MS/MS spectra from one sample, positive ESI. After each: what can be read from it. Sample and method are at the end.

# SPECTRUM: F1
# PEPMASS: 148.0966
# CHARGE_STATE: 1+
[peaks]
58.0660	12 C3H8N+ loss of C3H6O3
60.0816	14 C3H10N+ loss of C3H4O3
72.0815	12 C4H10N+ loss of C2H4O3
74.0243	100 C2H4NO2+ loss of C4H10O
84.0813	46 C5H10N+ loss of CH2O2 + H2O
86.0606	14 C4H8NO+ loss of C2H6O2
87.0446	24 C4H7O2+ loss of C2H7NO
95.0496	5 C6H7O+ loss of 2 H2O + NH3
101.0171	23
101.0600	7 C5H9O2+ loss of CH5NO
102.0375	15
102.0916	59 C5H12NO+ loss of CH2O2
103.0950	6
113.0599	14 C6H9O2+ loss of H2O + NH3
119.0162	10
130.0862	36 C6H12NO2+ loss of H2O
146.1174	57
148.0967	53 precursor
Interpretation: Composition C6H14NO3+; not identified further. Class: Carboxylic acids and derivatives. Estimated probability 1.00. Elutes at 7.1 min. Energy setting: 30.

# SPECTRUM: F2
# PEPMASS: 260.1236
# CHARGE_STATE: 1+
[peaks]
70.0658	14 C4H8N+ loss of C6H10N2O5
74.0607	6 C3H8NO+ loss of C7H10N2O4
84.0449	4 C4H6NO+ loss of C6H12N2O4
84.0813	17 C5H10N+ loss of C5H8N2O5
86.0969	20 C5H12N+ loss of C5H6N2O5
115.0867	5 C5H11N2O+ loss of C5H7NO4
120.0656	4 C4H10NO3+ loss of C6H8N2O2
130.0862	4 C6H12NO2+ loss of C4H6N2O3
132.0113	5
132.1018	7 C6H14NO2+ loss of C4H4N2O3
136.0755	4 C8H10NO+ loss of C2H8N2O4
213.0690	4
213.1230	15
214.1183	4 C9H16N3O3+ loss of CH2O2
215.0847	5
242.1129	4 C10H16N3O4+ loss of H2O
242.1509	3
260.1236	100 precursor
Interpretation: Tentative composition C10H18N3O5+. Estimated probability 0.65. Elutes at 7.1 min. Energy setting: 30.

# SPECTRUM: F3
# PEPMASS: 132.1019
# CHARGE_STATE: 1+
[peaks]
59.0500	4 C3H7O+ loss of C3H7NO
69.0706	4
70.0659	5 C4H8N+ loss of C2H6O2
72.0451	2
73.0403	2
74.0243	46 C2H4NO2+ loss of C4H10
84.0813	5 C5H10N+ loss of CH4O2
86.0606	9 C4H8NO+ loss of C2H6O
86.0969	100 C5H12N+ loss of CH2O2
87.1003	6
90.0554	7 C3H8NO2+ loss of C3H6
115.0504	6
130.0862	5
132.1018	4 precursor
Interpretation: Ion C6H14NO2+, likely [M+H]+ of C6H13NO2; structure open. Class: Carboxylic acids and derivatives. Estimated probability 0.97. Elutes at 7.2 min. Energy setting: 30.
Structure candidates for C6H13NO2 [M+H]+, most likely first: Leucine, CC(C)CC(N)C(=O)O: 0.27; Isoleucine, CCC(C)C(N)C(=O)O: 0.06; none of these: 0.67

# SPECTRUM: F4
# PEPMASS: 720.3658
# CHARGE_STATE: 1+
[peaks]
110.0715	64 C5H8N3+
129.1022	28 C6H13N2O+
156.0767	31 C6H10N3O2+
235.1186	63
251.1498	22
253.1291	59
351.2498	13
355.1605	22
440.2497	28
450.2339	52
468.2447	41
492.2195	32 C21H30N7O7+
577.3085	100 C26H41N8O7+ loss of C6H9NO3
578.3115	34
605.3034	84 C27H41N8O8+ loss of C5H9NO2
606.3065	29
623.3139	31 C27H43N8O9+ loss of C5H7NO
720.3664	25 precursor
Interpretation: Ion C32H50N9O10+, likely [M+H]+ of C32H49N9O10; structure open. Class: Polypeptides. Estimated probability 0.92. Elutes at 7.1 min. Energy setting: 30.

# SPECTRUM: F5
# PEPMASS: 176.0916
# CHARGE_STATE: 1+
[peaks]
70.0658	10 C4H8N+ loss of C3H6O4
84.0449	5 C4H6NO+ loss of C3H8O3
86.0064	5
87.0097	6
100.0760	7 C5H10NO+ loss of C2H4O3
102.0827	21
112.0759	79 C6H10NO+ loss of CH2O2 + H2O
113.0792	7
114.0010	8
114.0826	16
116.0707	6 C5H10NO2+ loss of C2H4O2
130.0862	100 C6H12NO2+ loss of CH2O2
131.0894	9
132.0112	5
158.0811	45 C7H12NO3+ loss of H2O
160.0061	16
160.0973	9
176.0915	95 precursor
Interpretation: Ion C7H14NO4+, likely [M+H]+ of C7H13NO4; structure open. Class: Carboxylic acids and derivatives. Estimated probability 0.98. Elutes at 7.2 min. Energy setting: 30.
Structure candidates for C7H13NO4 [M+H]+, most likely first: 2-(ethylamino)pentanedioic acid, CCNC(CCC(=O)O)C(=O)O: 0.13; none of these: 0.87

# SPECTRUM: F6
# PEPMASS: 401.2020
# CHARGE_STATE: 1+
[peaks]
70.0659	17 C4H8N+
72.0815	100 C4H10N+
73.0848	4
86.0970	3
110.0715	3
116.0707	83 C5H10NO2+
117.0740	5
118.0864	4 C5H12NO2+
120.0389	4
132.0113	3
154.0861	3
156.0764	4
159.0763	15 C6H11N2O3+
187.0711	39 C7H11N2O4+
188.0742	3
215.1387	8 C10H19N2O3+ loss of C7H10N2O4
241.1178	11 C11H17N2O4+ loss of C6H12N2O3
258.1440	3
Interpretation: Ion C17H29N4O7+, likely [M+H]+ of C17H28N4O7; structure open. Estimated probability 0.96. Elutes at 7.2 min. Energy setting: 30.

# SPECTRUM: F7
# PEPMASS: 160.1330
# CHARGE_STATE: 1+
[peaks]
55.0551	5 C4H7+ loss of C4H11NO2
60.0816	14 C3H10N+ loss of C5H8O2
70.0659	7 C4H8N+ loss of C4H10O2
72.0815	86 C4H10N+ loss of C4H8O2
73.0848	5
84.0813	4 C5H10N+ loss of C3H8O2
96.0812	12 C6H10N+ loss of C2H8O2
101.0600	21 C5H9O2+ loss of C3H9N
112.0871	10
114.0010	12
114.0374	5
114.0915	5 C6H12NO+ loss of C2H6O
116.0708	4 C5H10NO2+ loss of C3H8
118.0864	31 C5H12NO2+ loss of C3H6
119.0897	4
142.0863	9
158.0923	43
160.1330	100 precursor
Interpretation: Composition C8H18NO2+; not identified further. Estimated probability 1.00. Elutes at 7.1 min. Energy setting: 30.

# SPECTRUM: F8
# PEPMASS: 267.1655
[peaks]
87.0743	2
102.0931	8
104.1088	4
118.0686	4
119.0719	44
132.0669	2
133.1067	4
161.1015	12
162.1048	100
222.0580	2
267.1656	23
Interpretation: No annotation. Elutes at 7.1 min. Energy setting: 30.

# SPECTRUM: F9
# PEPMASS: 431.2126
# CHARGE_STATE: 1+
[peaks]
70.0659	14 C4H8N+
72.0815	36 C4H10N+
84.0813	4 C5H10N+
86.0970	100 C5H12N+
87.1004	6
116.0708	65 C5H10NO2+
117.0740	4
118.0864	15 C5H12NO2+
129.1023	5 C6H13N2O+
140.0704	4 C7H10NO2+
150.0775	4
185.0554	4
199.0712	5 C8H11N2O4+
203.0660	13 C7H11N2O5+
217.0817	5 C8H13N2O5+
229.1545	5 C11H21N2O3+
251.1149	5 C11H15N4O3+ loss of C7H16O5
270.1442	5 C12H20N3O4+ loss of C6H11NO4
Interpretation: Ion C18H31N4O8+, likely [M+H]+ of C18H30N4O8; structure open. Estimated probability 0.91. Elutes at 7.1 min. Energy setting: 30.
Structure candidates for C18H30N4O8 [M+H]+, most likely first: CC(C)CC(NC(=O)C(CC(=O)O)NC(=O)C(N)CO)C(=O)N1CCCC1C(=O)O (in silico): 0.05; CC(C)CC(NC(=O)C(CO)NC(=O)C(N)CC(=O)O)C(=O)N1CCCC1C(=O)O (in silico): 0.04; CCC(C)C(NC(=O)C(CO)NC(=O)C(N)CC(=O)O)C(=O)N1CCCC1C(=O)O (in silico): 0.04; CCC(C)C(NC(=O)C(CC(=O)O)NC(=O)C(N)CO)C(=O)N1CCCC1C(=O)O (in silico): 0.03; none of these: 0.84

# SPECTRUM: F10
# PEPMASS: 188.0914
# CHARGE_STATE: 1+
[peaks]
70.0659	21 C4H8N+ loss of C4H6O4
72.0815	16 C4H10N+ loss of C4H4O4
84.0813	50 C5H10N+ loss of C3H4O4
86.0970	27 C5H12N+ loss of C3H2O4
91.0580	43
98.0709	20
100.0760	16 C5H10NO+ loss of C3H4O3
112.0759	15 C6H10NO+ loss of C2H4O3
126.0914	100 C7H12NO+ loss of CH2O3
128.0706	69 C6H10NO2+ loss of C2H4O2
130.0862	12 C6H12NO2+ loss of C2H2O2
140.1433	29
142.0862	44 C7H12NO2+ loss of CH2O2
143.1178	12
144.1018	41 C7H14NO2+ loss of CO2
172.0968	10
186.1488	16
188.0915	44 precursor
Interpretation: Composition C8H14NO4+; not identified further. Class: Carboxylic acids and derivatives. Estimated probability 1.00. Elutes at 7.1 min. Energy setting: 30.

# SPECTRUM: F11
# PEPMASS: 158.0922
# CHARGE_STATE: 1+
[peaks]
53.0395	3
55.0551	2
70.0659	10 C4H8N+ loss of C2H4N2O2
72.0815	100 C4H10N+ loss of C2H2N2O2
84.0449	5 C4H6NO+ loss of C2H6N2O
89.1078	2
95.0495	3
95.0608	4
105.0450	2
112.0760	3
112.0871	17 C5H10N3+ loss of CH2O2
113.1074	2
114.0010	2
116.0707	7 C5H10NO2+ loss of CH2N2
118.0864	41 C5H12NO2+ loss of CN2
141.0004	5
158.0923	88 precursor
Interpretation: Composition C6H12N3O2+; not identified further. Estimated probability 1.00. Elutes at 7.1 min. Energy setting: 30.

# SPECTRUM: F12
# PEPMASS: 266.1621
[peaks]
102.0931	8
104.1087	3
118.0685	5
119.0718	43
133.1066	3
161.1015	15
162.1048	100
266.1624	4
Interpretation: Unknown. Elutes at 7.0 min. Energy setting: 30.

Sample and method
Sample origin: Mus musculus gut microbiota
Instrument: Thermo Q Exactive Orbitrap
Method: HILIC positive mode
Time: 24 h
Material: culture medium of fecal microbiota
Dose: 4 g/L
Treatment: 13C-inulin
Sample: chromatography: HILIC; SeQuant ZIC-HILIC (150 x 2.1mm, 5um)
Study: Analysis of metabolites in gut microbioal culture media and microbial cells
